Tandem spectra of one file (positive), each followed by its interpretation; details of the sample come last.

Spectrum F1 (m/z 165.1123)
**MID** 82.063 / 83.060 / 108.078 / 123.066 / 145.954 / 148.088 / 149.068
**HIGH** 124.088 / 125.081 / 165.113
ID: Peaks explained: 125.081 C5H9N4+, 124.088 C6H10N3+. Ion formula C8H13N4+; adduct and structure open. tR 836 s.

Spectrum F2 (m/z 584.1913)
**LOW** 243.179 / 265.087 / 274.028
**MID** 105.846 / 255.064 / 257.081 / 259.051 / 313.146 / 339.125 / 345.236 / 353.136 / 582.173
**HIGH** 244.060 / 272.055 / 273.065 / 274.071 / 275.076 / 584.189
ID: Fragments: 353.136 C21H21O5+, 274.071 C14H12NO5+, 272.055 C14H10NO5+, 257.081 C15H13O4+, 255.064 C15H11O4+, 244.060 C13H10NO4+. Ion formula C33H30NO9+; adduct and structure open. tR 476 s.

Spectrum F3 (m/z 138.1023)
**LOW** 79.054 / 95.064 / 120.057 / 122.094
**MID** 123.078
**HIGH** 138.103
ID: C7H12N3+; most likely C7H11N3 as [M+H]+. No structure assigned. tR 876 s.
Structure candidates for C7H11N3 [M+H]+, most likely first: 2,4,6-triaminotoluene, Cc1c(N)cc(N)cc1N (0.37); none of these (0.63)

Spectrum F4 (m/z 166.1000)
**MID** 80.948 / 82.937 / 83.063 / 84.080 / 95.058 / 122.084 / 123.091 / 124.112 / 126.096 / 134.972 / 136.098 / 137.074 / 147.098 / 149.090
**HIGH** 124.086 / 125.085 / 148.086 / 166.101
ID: No confident match or formula. tR 863 s.

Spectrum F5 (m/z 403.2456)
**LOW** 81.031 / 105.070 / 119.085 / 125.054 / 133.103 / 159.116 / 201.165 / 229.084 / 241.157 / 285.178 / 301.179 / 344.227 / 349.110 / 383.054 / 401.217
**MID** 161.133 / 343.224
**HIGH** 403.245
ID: Fragments: 229.084 C12H14NaO3+, 201.165 C15H21+, 161.133 C12H17+, 105.070 C8H9+. C22H36NaO5+; most likely C22H36O5 as [M+Na]+. No structure assigned. Likely class: Prenol lipids. tR 457 s.

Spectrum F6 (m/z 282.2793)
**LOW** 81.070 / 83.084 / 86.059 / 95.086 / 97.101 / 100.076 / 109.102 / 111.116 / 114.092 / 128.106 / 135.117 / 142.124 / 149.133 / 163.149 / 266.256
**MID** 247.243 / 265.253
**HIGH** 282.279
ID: Fragment formulas: 265.253 C18H33O+, 247.243 C18H31+, 97.101 C7H13+, 83.084 C6H11+. C18H36NO+; most likely C18H35NO as [M+H]+. No structure assigned. Likely class: Fatty Acyls. tR 564 s.

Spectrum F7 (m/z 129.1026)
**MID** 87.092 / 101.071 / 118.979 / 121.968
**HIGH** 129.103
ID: Fragment formulas: 101.071 C4H9N2O+, 87.092 C4H11N2+. C6H13N2O+; most likely C6H12N2O as [M+H]+. No structure assigned. tR 875 s.
Structure candidates for C6H12N2O [M+H]+, most likely first: 1-Acetylpiperazine, CC(=O)N1CCNCC1 (0.17); N-[2-(aziridin-1-yl)ethyl]acetamide, CC(=O)NCCN1CC1 (0.04); 2-ethyl-1-methylpyrazolidin-3-one, CCN1C(=O)CCN1C (0.03); none of these (0.76)

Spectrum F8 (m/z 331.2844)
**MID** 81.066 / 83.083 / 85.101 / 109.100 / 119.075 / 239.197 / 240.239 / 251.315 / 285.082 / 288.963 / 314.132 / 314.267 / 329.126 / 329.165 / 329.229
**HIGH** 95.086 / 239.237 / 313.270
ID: Fragments: 239.237 C16H31O+, 95.086 C7H11+. C19H39O4+; most likely C19H38O4 as [M+H]+. No structure assigned. tR 561 s.

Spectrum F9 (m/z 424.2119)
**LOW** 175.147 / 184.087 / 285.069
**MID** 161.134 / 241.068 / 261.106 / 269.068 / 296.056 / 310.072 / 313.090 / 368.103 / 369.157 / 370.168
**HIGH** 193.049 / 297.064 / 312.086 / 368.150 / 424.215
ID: Assigned ions: 368.150 C21H22NO5+, 312.086 C17H14NO5+, 193.049 C10H9O4+. C25H30NO5+; most likely C25H29NO5 as [M+H]+. No structure assigned. Likely class: Quinolines and derivatives. tR 492 s.
Structure candidates for C25H29NO5 [M+H]+, most likely first: COc1c(O)c(CC=C(C)C)c(O)c2c(=O)c3c(CC=C(C)C)ccc(O)c3n(C)c12 (0.13); none of these (0.87)

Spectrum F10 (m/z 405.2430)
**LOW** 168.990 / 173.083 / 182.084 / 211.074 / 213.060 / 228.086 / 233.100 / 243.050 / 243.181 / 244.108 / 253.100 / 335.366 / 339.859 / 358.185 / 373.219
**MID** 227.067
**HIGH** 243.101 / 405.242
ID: No annotation. tR 630 s.

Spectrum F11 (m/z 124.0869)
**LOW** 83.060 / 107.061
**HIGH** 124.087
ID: Fragment formulas: 107.061 C6H7N2+, 83.060 C4H7N2+. Ion formula C6H10N3+; adduct and structure open. tR 864 s.

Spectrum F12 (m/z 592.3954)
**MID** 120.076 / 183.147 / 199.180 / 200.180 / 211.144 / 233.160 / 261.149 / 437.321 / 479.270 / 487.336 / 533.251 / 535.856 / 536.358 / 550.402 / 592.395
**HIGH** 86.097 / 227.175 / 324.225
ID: Unknown. tR 608 s.

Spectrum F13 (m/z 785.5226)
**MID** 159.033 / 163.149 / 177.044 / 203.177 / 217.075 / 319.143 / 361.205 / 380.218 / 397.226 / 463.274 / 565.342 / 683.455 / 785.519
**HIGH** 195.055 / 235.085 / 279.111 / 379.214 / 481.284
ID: Not annotated. tR 481 s.

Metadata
Species: Citrus sinensis
MS platform: maXis 4G
Preparation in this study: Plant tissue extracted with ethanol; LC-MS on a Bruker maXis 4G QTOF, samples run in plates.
Study design: Citrus trees in groves affected by huanglongbing (HLB, citrus greening) were sampled for leaves, roots and budwood, and extracted with ethanol for untargeted metabolomics. The design compares tissues and disease ratings across rootstocks, scions and groves.
Hlb disease rating: 1
Material: Roots
Genotype: rootstock: Sour Orange
Strain: Parson Brown
Health: Survivor
Project: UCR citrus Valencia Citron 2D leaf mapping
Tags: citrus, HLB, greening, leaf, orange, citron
